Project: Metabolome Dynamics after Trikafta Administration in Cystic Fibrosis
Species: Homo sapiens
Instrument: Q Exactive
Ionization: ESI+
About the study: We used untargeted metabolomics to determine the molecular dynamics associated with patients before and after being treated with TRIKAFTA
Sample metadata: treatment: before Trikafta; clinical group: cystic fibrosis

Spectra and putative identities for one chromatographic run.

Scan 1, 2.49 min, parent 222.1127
222.1125 Th, 100.0 = precursor
58.0654 Th, 53.8 = C3H8N+
119.0492 Th, 51.3 = C8H7O+
91.0543 Th, 38.5 = C7H7+
178.1226 Th, 32.6 = C11H16NO+ (CO2 lost)
148.0758 Th, 32.3 = C9H10NO+ (C3H6O2 lost)
135.0440 Th, 32.1 = C8H7O2+ (C4H9NO lost)
118.0412 Th, 15.9 = C8H6O+•
163.0392 Th, 12.2 = C9H7O3+ (C3H9N lost)
107.0493 Th, 8.5 = C7H7O+
187.2291 Th, 4.2
59.0731 Th, 3.8
76.8886 Th, 3.7
-> Composition C12H16NO3+; not identified further.

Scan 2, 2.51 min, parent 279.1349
136.0757 Th, 100.0 = C8H10NO+
149.0233 Th, 94.9 = C8H5O3+
116.0706 Th, 90.2 = C5H10NO2+
70.0652 Th, 40.7 = C4H8N+
279.1351 Th, 39.0 = precursor
215.1390 Th, 35.3
74.0600 Th, 23.3
91.0543 Th, 22.7 = C7H7+
141.1022 Th, 19.9
56.0497 Th, 18.5
169.1334 Th, 13.1
119.0494 Th, 12.8 = C8H7O+
113.1076 Th, 12.7
233.1309 Th, 9.5
84.0444 Th, 7.1
86.0964 Th, 6.5 = C5H12N+
187.1079 Th, 6.2
84.0807 Th, 6.0
-> Formula C14H18N2O4, ion [M+H]+. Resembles tyrosyl-proline (NC(Cc1ccc(O)cc1)C(=O)N1CCCC1C(=O)O) but not peak for peak; possibly an isomer. Belongs to Carboxylic acids and derivatives.

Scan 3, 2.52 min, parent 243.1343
86.0964 Th, 100.0 = C5H12N+
84.0444 Th, 98.1 = C4H6NO+
132.1020 Th, 49.1 = C6H14NO2+
197.1285 Th, 41.7 = C10H17N2O2+ (CH2O2 lost)
243.1337 Th, 18.1 = precursor
56.0496 Th, 3.9
129.0658 Th, 3.7
141.0654 Th, 2.8
225.1230 Th, 2.1
113.0709 Th, 1.2
-> Composition C11H19N2O4+; not identified further. Class: Carboxylic acids and derivatives.

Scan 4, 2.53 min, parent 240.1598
148.0757 Th, 100.0
222.1489 Th, 38.4 = C13H20NO2+ (H2O lost)
166.0864 Th, 31.4 = C9H12NO2+ (C4H10O lost)
240.1599 Th, 13.8 = precursor
121.0649 Th, 10.7 = C8H9O+
57.0701 Th, 8.4 = C4H9+
133.0524 Th, 7.8
130.0650 Th, 7.1 = C9H8N+
120.0812 Th, 3.8
106.0652 Th, 2.9
135.9056 Th, 2.9
89.0597 Th, 2.7
76.9105 Th, 2.0
-> Neutral formula C13H21NO3 ([M+H]+); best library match Salbutamol, SMILES CC(C)(C)NCC(O)c1ccc(O)c(CO)c1. A positional isomer or stereoisomer could give the same spectrum. (Benzene and substituted derivatives)

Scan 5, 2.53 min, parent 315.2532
203.1279 Th, 100.0 = C10H19O4+
139.1117 Th, 51.5 = C9H15O+
121.1013 Th, 50.4 = C9H13+
259.1900 Th, 34.9 = C14H27O4+ (C4H8 lost)
69.0700 Th, 30.7 = C5H9+
70.0653 Th, 30.5
84.0807 Th, 24.5
93.0699 Th, 21.9 = C7H9+
81.0698 Th, 19.2 = C6H9+
97.1012 Th, 17.7 = C7H13+
95.0855 Th, 16.1 = C7H11+
55.0544 Th, 15.5 = C4H7+
97.0649 Th, 15.5 = C6H9O+
149.0963 Th, 10.5 = C10H13O+
67.0543 Th, 9.6 = C5H7+
57.0701 Th, 9.5 = C4H9+
285.1561 Th, 9.3
126.0913 Th, 9.1
-> Dibutyl sebacate, C18H34O4, [M+H]+, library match (level 2). SMILES CCCCOC(=O)CCCCCCCCC(=O)OCCCC Isomers are not excluded. Compound class: Lipids and lipid-like molecules / Fatty Acyls.

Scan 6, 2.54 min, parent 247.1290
86.0964 Th, 100.0 = C5H12N+
132.1019 Th, 56.6 = C6H14NO2+
88.0393 Th, 55.8 = C3H6NO2+
201.1234 Th, 38.2 = C9H17N2O3+ (CH2O2 lost)
141.1021 Th, 24.7 = C7H13N2O+
247.1294 Th, 20.1 = precursor
212.0917 Th, 17.9 = C10H14NO4+ (H2O + NH3 lost)
187.1077 Th, 14.7 = C8H15N2O3+ (C2H4O2 lost)
166.0860 Th, 14.5 = C9H12NO2+ (CH7NO3 lost)
110.0237 Th, 14.2 = C5H4NO2+
116.0706 Th, 13.8 = C5H10NO2+
70.0288 Th, 11.3 = C3H4NO+
113.1072 Th, 11.2 = C6H13N2+
229.1180 Th, 10.8 = C10H17N2O4+ (H2O lost)
69.0700 Th, 8.7 = C5H9+
183.1128 Th, 8.1 = C9H15N2O2+ (CH2O2 + H2O lost)
104.0527 Th, 7.0
56.0497 Th, 5.9 = C3H6N+
-> Putatively aspartylleucine (C10H18N2O5, [M+H]+): C(=O)(NC(CC(C)C)C(=O)O)C(N)CC(=O)O A positional isomer or stereoisomer could give the same spectrum. Compound class: Carboxylic acids and derivatives.

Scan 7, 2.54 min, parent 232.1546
85.0284 Th, 100.0 = C4H5O2+
232.1543 Th, 31.1 = precursor
60.0810 Th, 10.1 = C3H10N+
173.0806 Th, 8.6 = C8H13O4+ (C3H9N lost)
224.0611 Th, 2.7
71.0490 Th, 2.5
-> CAR 4:0, C11H21NO4, [M+H]+; acylcarnitine by its class-specific fragments. Branching and the place of the chain on the backbone are not determined.

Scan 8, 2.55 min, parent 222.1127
222.1124 Th, 100.0 = precursor
58.0654 Th, 50.1 = C3H8N+
119.0490 Th, 39.7 = C8H7O+
91.0543 Th, 38.4 = C7H7+
135.0440 Th, 30.3 = C8H7O2+ (C4H9NO lost)
178.1226 Th, 30.2 = C11H16NO+ (CO2 lost)
118.0412 Th, 18.1 = C8H6O+•
163.0388 Th, 11.9 = C9H7O3+ (C3H9N lost)
59.0731 Th, 9.1
107.0495 Th, 8.2 = C7H7O+
60.0809 Th, 4.5 = C3H10N+
76.9994 Th, 3.8
-> Composition C12H16NO3+; not identified further.

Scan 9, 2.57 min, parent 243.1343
86.0964 Th, 100.0 = C5H12N+
84.0444 Th, 91.9 = C4H6NO+
132.1020 Th, 48.6 = C6H14NO2+
197.1286 Th, 47.7 = C10H17N2O2+ (CH2O2 lost)
243.1341 Th, 19.3 = precursor
129.0658 Th, 4.1 = C5H9N2O2+
56.0498 Th, 2.7 = C3H6N+
225.1232 Th, 2.6 = C11H17N2O3+ (H2O lost)
141.0655 Th, 2.5
152.1065 Th, 1.2 = C9H14NO+ (C2H5NO3 lost)
105.0699 Th, 1.0
-> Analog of Pyroglutamylvaline (CC(C)C(NC(=O)C1CCC(=O)N1)C(=O)O); mass difference +14.0157, +CH2. Formula C11H18N2O4, [M+H]+. Most simply one more CH2 (methylated form or homolog), position undetermined. The scaffold is a hypothesis.

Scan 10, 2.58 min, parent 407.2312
70.0652 Th, 100.0 = C4H8N+
407.2287 Th, 50.0 = precursor
213.1229 Th, 42.6 = C10H17N2O3+
98.0602 Th, 37.9 = C5H8NO+
126.0549 Th, 22.8 = C6H8NO2+
310.1771 Th, 17.1 = C15H24N3O4+ (C5H7NO lost)
116.0708 Th, 13.4 = C5H10NO2+
173.1284 Th, 11.9 = C8H17N2O2+
86.0964 Th, 8.9 = C5H12N+
60.0445 Th, 7.0 = C2H6NO+
189.0866 Th, 6.8 = C7H13N2O4+
250.7868 Th, 6.4
143.1750 Th, 6.2
236.0927 Th, 5.6 = C12H14NO4+
249.9895 Th, 5.5
-> C20H31N4O5+; most likely C20H30N4O5 as [M+H]+. No structure assigned.
Possible structures for C20H30N4O5 [M+H]+ (probability): O=C(O)C1CCCN1C(=O)C1CCCN1C(=O)C1CCCN1C(=O)C1CCCN1 (in silico) (22%); O=C(OC(=O)C1CCCN1C(=O)C1CCCN1)C1CCCN1C(=O)C1CCCN1 (3%); something else (75%)

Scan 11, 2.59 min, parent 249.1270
104.0529 Th, 100.0 = C4H10NS+
56.0498 Th, 45.9 = C3H6N+
61.0109 Th, 27.0 = C2H5S+
249.1264 Th, 16.7 = precursor
201.1235 Th, 8.0 = C9H17N2O3+ (CH4S lost)
74.0600 Th, 7.2 = C3H8NO+
72.0809 Th, 5.0 = C4H10N+ valine immonium
158.0990 Th, 3.9 = C8H16NS+ (C2H5NO3 lost)
118.0868 Th, 3.5 = C5H12NO2+
95.9965 Th, 2.9
153.9666 Th, 2.5
55.9988 Th, 2.1
-> met-val, C10H20N2O3S, [M+H]+, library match (level 2). SMILES CSCCC(N)C(=O)NC(C(=O)O)C(C)C A positional isomer or stereoisomer could give the same spectrum. Compound class: Organic acids and derivatives > Carboxylic acids and derivatives.

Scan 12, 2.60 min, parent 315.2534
203.1280 Th, 100.0 = C10H19O4+
139.1120 Th, 62.7 = C9H15O+
121.1012 Th, 60.2 = C9H13+
259.1913 Th, 44.4 = C14H27O4+ (C4H8 lost)
69.0700 Th, 38.6 = C5H9+
81.0701 Th, 32.3 = C6H9+
70.0652 Th, 30.2
93.0700 Th, 27.0 = C7H9+
97.1012 Th, 22.7 = C7H13+
79.0543 Th, 19.6 = C6H7+
95.0855 Th, 18.9 = C7H11+
55.0545 Th, 18.5 = C4H7+
97.0647 Th, 17.4 = C6H9O+
84.0808 Th, 17.0
185.1175 Th, 13.8 = C10H17O3+
83.0490 Th, 11.7 = C5H7O+
126.0914 Th, 11.3
149.0962 Th, 10.4 = C10H13O+
-> Level 2: Dibutyl sebacate | C18H34O4 | [M+H]+ | CCCCOC(=O)CCCCCCCCC(=O)OCCCC. Belongs to Lipids and lipid-like molecules > Fatty Acyls.

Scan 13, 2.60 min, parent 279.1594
149.0234 Th, 100.0 = C8H5O3+
215.1385 Th, 18.9
74.0601 Th, 14.1
56.0497 Th, 12.0
70.0652 Th, 8.7
141.1023 Th, 7.6
113.1070 Th, 6.3
57.0701 Th, 6.0 = C4H9+
169.1336 Th, 5.4
86.0965 Th, 4.9
84.0806 Th, 4.0
187.1070 Th, 3.9
116.0708 Th, 3.7
84.0444 Th, 3.5
85.0393 Th, 3.4
261.1259 Th, 2.6
121.0288 Th, 2.5
129.1025 Th, 2.3
-> C16H23O4+; most likely C16H22O4 as [M+H]+. No structure assigned. Class: Benzene and substituted derivatives.
Possible structures for C16H22O4 [M+H]+ (probability): Dibutyl phthalate, CCCCOC(=O)c1ccccc1C(=O)OCCCC (29%); Diisobutyl phthalate, CC(C)COC(=O)c1ccccc1C(=O)OCC(C)C (10%); something else (61%)

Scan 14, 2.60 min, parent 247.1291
116.0707 Th, 100.0 = C5H10NO2+
104.0529 Th, 57.1
56.0497 Th, 45.4 = C3H6N+
70.0652 Th, 41.8 = C4H8N+
86.0965 Th, 31.0 = C5H12N+
61.0109 Th, 25.7
88.0393 Th, 15.2 = C3H6NO2+
132.1022 Th, 12.5 = C6H14NO2+
201.1234 Th, 10.0 = C9H17N2O3+ (CH2O2 lost)
141.1022 Th, 9.2 = C7H13N2O+
212.0902 Th, 6.6
70.0286 Th, 6.3 = C3H4NO+
184.9926 Th, 5.9
51.0691 Th, 4.7
-> C10H19N2O5+; most likely C10H18N2O5 as [M+H]+. No structure assigned. Class: Carboxylic acids and derivatives.
Possible structures for C10H18N2O5 [M+H]+ (probability): aspartylleucine, CC(C)CC(NC(=O)C(N)CC(=O)O)C(=O)O (16%); Asp-Ile, CCC(C)C(NC(=O)C(N)CC(=O)O)C(=O)O (16%); something else (68%)

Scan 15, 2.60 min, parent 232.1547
85.0284 Th, 100.0 = C4H5O2+
232.1542 Th, 37.1 = precursor
173.0806 Th, 12.5 = C8H13O4+ (C3H9N lost)
60.0811 Th, 8.7 = C3H10N+
144.0264 Th, 1.8
-> Composition C11H22NO4+; not identified further. Class: Fatty Acyls.

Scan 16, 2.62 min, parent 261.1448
84.0444 Th, 100.0 = C4H6NO+
86.0964 Th, 91.5 = C5H12N+
243.1337 Th, 72.2 = C11H19N2O4+ (H2O lost)
197.1286 Th, 59.4 = C10H17N2O2+ (CH2O2 + H2O lost)
132.1020 Th, 48.2 = C6H14NO2+
102.0550 Th, 15.8 = C4H8NO2+
129.0660 Th, 5.3 = C5H9N2O2+
225.1233 Th, 5.0 = C11H17N2O3+ (2 H2O lost)
141.0649 Th, 4.2 = C6H9N2O2+
56.0498 Th, 4.1 = C3H6N+
261.1461 Th, 3.8 = precursor
88.9229 Th, 3.1
140.8866 Th, 2.6
102.8659 Th, 2.4
70.0653 Th, 2.4
-> C11H21N2O5+; most likely C11H20N2O5 as [M+H]+. No structure assigned. Class: Carboxylic acids and derivatives.
Possible structures for C11H20N2O5 [M+H]+ (probability): glutamylisoleucine, CCC(C)C(NC(=O)C(N)CCC(=O)O)C(=O)O (43%); Glu-Leu, CC(C)CC(NC(=O)C(N)CCC(=O)O)C(=O)O (3%); gamma-Glu-Ile, CCC(C)C(NC(=O)CCC(N)C(=O)O)C(=O)O (3%); something else (51%)

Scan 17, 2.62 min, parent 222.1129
222.1123 Th, 100.0 = precursor
58.0654 Th, 57.2 = C3H8N+
119.0491 Th, 48.4 = C8H7O+
91.0541 Th, 37.4 = C7H7+
178.1225 Th, 35.0 = C11H16NO+ (CO2 lost)
135.0441 Th, 32.0 = C8H7O2+ (C4H9NO lost)
118.0413 Th, 18.9 = C8H6O+•
163.0388 Th, 18.8 = C9H7O3+ (C3H9N lost)
59.0732 Th, 12.7
107.0489 Th, 7.2 = C7H7O+
176.1077 Th, 4.6 = C11H14NO+ (CH2O2 lost)
95.9638 Th, 4.3
77.9155 Th, 4.2
67.9740 Th, 3.8
-> Composition C12H16NO3+; not identified further.

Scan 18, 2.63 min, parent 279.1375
149.0234 Th, 100.0 = C8H5O3+
215.1381 Th, 14.4
70.0651 Th, 14.1 = C4H8N+
74.0599 Th, 11.0 = C3H8NO+
141.1020 Th, 8.4 = C7H13N2O+
56.0497 Th, 7.7 = C3H6N+
279.1371 Th, 7.7 = precursor
233.1316 Th, 6.6 = C10H21N2O2S+ (CH2O2 lost)
86.0965 Th, 6.5 = C5H12N+
57.0701 Th, 5.7 = C4H9+
187.1080 Th, 3.7
169.1333 Th, 3.5
84.0806 Th, 3.0
84.0446 Th, 2.9
136.0763 Th, 2.8
261.1276 Th, 2.7
215.1201 Th, 2.3
113.1079 Th, 2.3
-> C11H23N2O4S+; most likely C11H22N2O4S as [M+H]+. No structure assigned. Class: Carboxylic acids and derivatives.
Possible structures for C11H22N2O4S [M+H]+ (probability): CCC(C)C(NC(=O)C(N)CCS(C)=O)C(=O)O (in silico) (6%); CC(C)CC(NC(=O)C(N)CCS(C)=O)C(=O)O (in silico) (5%); Ile-Met(O), CCC(C)C(N)C(=O)NC(CC[S+](C)[O-])C(=O)O (3%); something else (86%)

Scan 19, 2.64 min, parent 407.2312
70.0652 Th, 100.0 = C4H8N+
213.1232 Th, 48.6 = C10H17N2O3+
98.0601 Th, 41.7 = C5H8NO+
407.2280 Th, 39.0 = precursor
126.0552 Th, 26.0 = C6H8NO2+
116.0708 Th, 15.4 = C5H10NO2+
173.1283 Th, 15.0 = C8H17N2O2+
195.1129 Th, 14.8 = C10H15N2O2+
86.0964 Th, 14.6 = C5H12N+
310.1764 Th, 10.4 = C15H24N3O4+ (C5H7NO lost)
60.0447 Th, 5.1 = C2H6NO+
319.9068 Th, 5.0
110.0703 Th, 4.8
346.4119 Th, 4.7
365.0957 Th, 4.7
120.0659 Th, 4.6 = C4H10NO3+
201.1237 Th, 4.6 = C9H17N2O3+
207.0979 Th, 4.3 = C7H15N2O5+
-> C20H31N4O5+; most likely C20H30N4O5 as [M+H]+. No structure assigned.
Possible structures for C20H30N4O5 [M+H]+ (probability): O=C(O)C1CCCN1C(=O)C1CCCN1C(=O)C1CCCN1C(=O)C1CCCN1 (in silico) (22%); O=C(OC(=O)C1CCCN1C(=O)C1CCCN1)C1CCCN1C(=O)C1CCCN1 (3%); something else (75%)

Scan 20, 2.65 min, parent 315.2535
203.1279 Th, 100.0 = C10H19O4+
121.1012 Th, 60.5 = C9H13+
139.1118 Th, 58.4 = C9H15O+
259.1898 Th, 41.0 = C14H27O4+ (C4H8 lost)
69.0700 Th, 29.1 = C5H9+
81.0699 Th, 24.8 = C6H9+
93.0698 Th, 21.0 = C7H9+
79.0542 Th, 16.7 = C6H7+
97.1012 Th, 15.6 = C7H13+
97.0648 Th, 12.7 = C6H9O+
149.0960 Th, 11.7 = C10H13O+
55.0546 Th, 11.2 = C4H7+
95.0857 Th, 9.3 = C7H11+
57.0702 Th, 9.2 = C4H9+
83.0490 Th, 9.0 = C5H7O+
111.1169 Th, 9.0 = C8H15+
157.1224 Th, 8.9 = C9H17O2+
131.0858 Th, 8.0 = C10H11+
-> Dibutyl sebacate, C18H34O4, [M+H]+, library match (level 2). SMILES CCCCOC(=O)CCCCCCCCC(=O)OCCCC No standard was run, so an isomer is possible. Belongs to Lipids and lipid-like molecules / Fatty Acyls.

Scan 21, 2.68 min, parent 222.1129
222.1123 Th, 100.0 = precursor
58.0654 Th, 54.8 = C3H8N+
119.0491 Th, 49.5 = C8H7O+
91.0542 Th, 40.0 = C7H7+
135.0439 Th, 34.8 = C8H7O2+ (C4H9NO lost)
178.1228 Th, 34.7 = C11H16NO+ (CO2 lost)
163.0390 Th, 16.1 = C9H7O3+ (C3H9N lost)
118.0413 Th, 13.5 = C8H6O+•
107.0489 Th, 6.4 = C7H7O+
59.0731 Th, 5.3
176.1066 Th, 5.1 = C11H14NO+ (CH2O2 lost)
120.8434 Th, 4.5
-> Composition C12H16NO3+; not identified further.

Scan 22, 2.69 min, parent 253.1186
120.0808 Th, 100.0 = C8H10N+
60.0446 Th, 71.1 = C2H6NO+
166.0863 Th, 68.0 = C9H12NO2+ (C3H5NO2 lost)
253.1186 Th, 22.0 = precursor
207.1127 Th, 17.0 = C11H15N2O2+ (CH2O2 lost)
235.1074 Th, 4.8 = C12H15N2O3+ (H2O lost)
131.0489 Th, 3.2 = C9H7O+
103.0543 Th, 2.9
149.0596 Th, 2.7 = C9H9O2+
87.0550 Th, 2.1 = C3H7N2O+
144.0800 Th, 1.9 = C10H10N+
162.0909 Th, 1.8 = C10H12NO+ (C2H5NO3 lost)
59.0858 Th, 1.5
119.8963 Th, 1.4
51.0338 Th, 1.2
-> Level 3: C12H16N2O4 | [M+H]+ | Ser-phe or isomer | C(=O)(NC(Cc1ccccc1)C(=O)O)C(N)CO. Class: Organic acids and derivatives > Carboxylic acids and derivatives.

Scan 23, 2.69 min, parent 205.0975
188.0706 Th, 100.0 = C11H10NO2+ (NH3 lost)
146.0600 Th, 90.5 = C9H8NO+ (C2H5NO lost)
118.0651 Th, 37.2 = C8H8N+ (C3H5NO2 lost)
144.0808 Th, 20.9 = C10H10N+ (CH3NO2 lost)
159.0915 Th, 10.8 = C10H11N2+ tryptophan immonium
149.0234 Th, 10.2
132.0808 Th, 9.6 = C9H10N+ (C2H3NO2 lost)
170.0600 Th, 7.4 = C11H8NO+ (H2O + NH3 lost)
143.0730 Th, 6.1
142.0655 Th, 4.4 = C10H8N+ (CH5NO2 lost)
130.0654 Th, 3.1 = C9H8N+ indolylmethyl (quinolinium)
117.0700 Th, 3.1 = C9H9+ (C2H4N2O2 lost)
74.0236 Th, 2.7 = C2H4NO2+
205.0973 Th, 2.4 = precursor
115.0541 Th, 2.0 = C9H7+ (C2H6N2O2 lost)
160.0755 Th, 1.5 = C10H10NO+ (CH3NO lost)
57.0700 Th, 1.1
117.0572 Th, 1.0
-> Putatively Tryptophan (C11H12N2O2, [M+H]+): c12ccccc1c(CC(N)C(=O)O)c[nH]2. (Organoheterocyclic compounds / Indoles and derivatives)

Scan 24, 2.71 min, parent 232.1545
85.0284 Th, 100.0 = C4H5O2+
232.1541 Th, 37.9 = precursor
173.0809 Th, 10.5 = C8H13O4+ (C3H9N lost)
60.0810 Th, 8.0 = C3H10N+
144.1016 Th, 1.9 = C7H14NO2+ (C4H8O2 lost)
71.0492 Th, 1.8 = C4H7O+
-> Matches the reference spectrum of CAR 4:0: C11H22NO4, ion [M]+. The spectrum gives chain length, not branching or attachment site. Compound class: acylcarnitine.

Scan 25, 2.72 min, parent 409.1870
188.0706 Th, 100.0 = C11H10NO2+
146.0601 Th, 56.2 = C9H8NO+
205.0971 Th, 50.7 = C11H13N2O2+
70.0652 Th, 16.1 = C4H8N+
118.0651 Th, 15.1 = C8H8N+
144.0809 Th, 9.7 = C10H10N+
159.0919 Th, 8.0 = C10H11N2+
132.0808 Th, 5.0 = C9H10N+
170.0592 Th, 3.6
84.0809 Th, 3.3
98.0601 Th, 3.0
126.0548 Th, 2.0
130.0652 Th, 1.6
252.1502 Th, 1.5
62.0371 Th, 1.2
-> Composition C22H25N4O4+; not identified further. Class: Indoles and derivatives.

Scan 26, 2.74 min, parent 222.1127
222.1123 Th, 100.0 = precursor
58.0654 Th, 46.3 = C3H8N+
91.0543 Th, 43.4 = C7H7+
119.0493 Th, 41.8 = C8H7O+
135.0440 Th, 33.7 = C8H7O2+ (C4H9NO lost)
178.1225 Th, 28.6 = C11H16NO+ (CO2 lost)
118.0411 Th, 19.3 = C8H6O+•
163.0389 Th, 13.8 = C9H7O3+ (C3H9N lost)
176.1067 Th, 9.7 = C11H14NO+ (CH2O2 lost)
59.0732 Th, 8.2
107.0494 Th, 7.4 = C7H7O+
158.1618 Th, 4.2
165.0589 Th, 4.2
92.1291 Th, 4.1
94.0721 Th, 4.1
132.0837 Th, 4.0
192.8895 Th, 3.9
79.9871 Th, 3.6
-> Composition C12H16NO3+; not identified further.

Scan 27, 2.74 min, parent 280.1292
200.0704 Th, 100.0 = C12H10NO2+ (CH8N2O2 lost)
91.0542 Th, 76.9 = C7H7+ benzyl/tropylium
175.0866 Th, 74.5 = C10H11N2O+
246.0759 Th, 74.4
120.0808 Th, 68.9 = C8H10N+ phenylalanine immonium
87.0553 Th, 62.1 = C3H7N2O+
221.0919 Th, 51.4 = C11H13N2O3+ (C2H5NO lost)
70.0652 Th, 48.8 = C4H8N+
263.1022 Th, 44.6 = C13H15N2O4+ (NH3 lost)
149.0234 Th, 41.2 = C8H5O3+
166.0863 Th, 33.4 = C9H12NO2+
172.0756 Th, 24.5 = C11H10NO+
103.0542 Th, 22.1 = C8H7+
182.0600 Th, 21.4 = C12H8NO+ (CH10N2O3 lost)
84.0808 Th, 19.2 = C5H10N+
131.0493 Th, 17.1 = C9H7O+
234.1237 Th, 15.3 = C12H16N3O2+ (CH2O2 lost)
70.0287 Th, 14.4 = C3H4NO+
-> [M+H]+, C13H17N3O4, C(N)(CC(N)=O)C(=O)NC(Cc1ccccc1)C(=O)O, asparaginyl-phenylalanine [level 2]. Compound class: Organic acids and derivatives / Carboxylic acids and derivatives.

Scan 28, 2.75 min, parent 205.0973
188.0706 Th, 100.0 = C11H10NO2+ (NH3 lost)
146.0600 Th, 81.5 = C9H8NO+ (C2H5NO lost)
118.0651 Th, 28.0 = C8H8N+ (C3H5NO2 lost)
144.0808 Th, 17.1 = C10H10N+ (CH3NO2 lost)
159.0917 Th, 9.3 = C10H11N2+ (CH2O2 lost)
132.0808 Th, 8.9 = C9H10N+ (C2H3NO2 lost)
170.0600 Th, 5.9 = C11H8NO+ (H2O + NH3 lost)
143.0728 Th, 4.3
142.0654 Th, 2.8 = C10H8N+ (CH5NO2 lost)
130.0651 Th, 2.7 = C9H8N+ (C2H5NO2 lost)
117.0700 Th, 2.4 = C9H9+ (C2H4N2O2 lost)
115.0541 Th, 1.7 = C9H7+ (C2H6N2O2 lost)
205.0965 Th, 1.6 = precursor
160.0759 Th, 1.5 = C10H10NO+ (CH3NO lost)
74.0236 Th, 1.4 = C2H4NO2+
91.0543 Th, 1.1 = C7H7+
-> Tryptophan, C11H12N2O2, [M+H]+, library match (level 2). SMILES NC(Cc1c[nH]c2ccccc12)C(=O)O Alternative with the same formula: O=C(O)CNCc1c[nH]c2ccccc12. (Indoles and derivatives)

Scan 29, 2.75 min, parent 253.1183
120.0808 Th, 100.0 = C8H10N+
166.0862 Th, 82.7 = C9H12NO2+ (C3H5NO2 lost)
60.0446 Th, 75.3 = C2H6NO+
253.1180 Th, 29.6 = precursor
207.1127 Th, 19.2 = C11H15N2O2+ (CH2O2 lost)
235.1074 Th, 7.6 = C12H15N2O3+ (H2O lost)
144.0807 Th, 3.1 = C10H10N+
103.0541 Th, 2.4
87.0552 Th, 2.3 = C3H7N2O+
162.0911 Th, 2.3 = C10H12NO+ (C2H5NO3 lost)
149.0600 Th, 2.0 = C9H9O2+
132.0809 Th, 1.9
107.0488 Th, 1.6
131.0490 Th, 1.3 = C9H7O+
95.0855 Th, 1.2 = C7H11+
91.0542 Th, 1.0
-> Level 3: C12H16N2O4 | [M+H]+ | Ser-phe or isomer | NC(CO)C(=O)NC(Cc1ccccc1)C(=O)O. Class: Organic acids and derivatives > Carboxylic acids and derivatives.
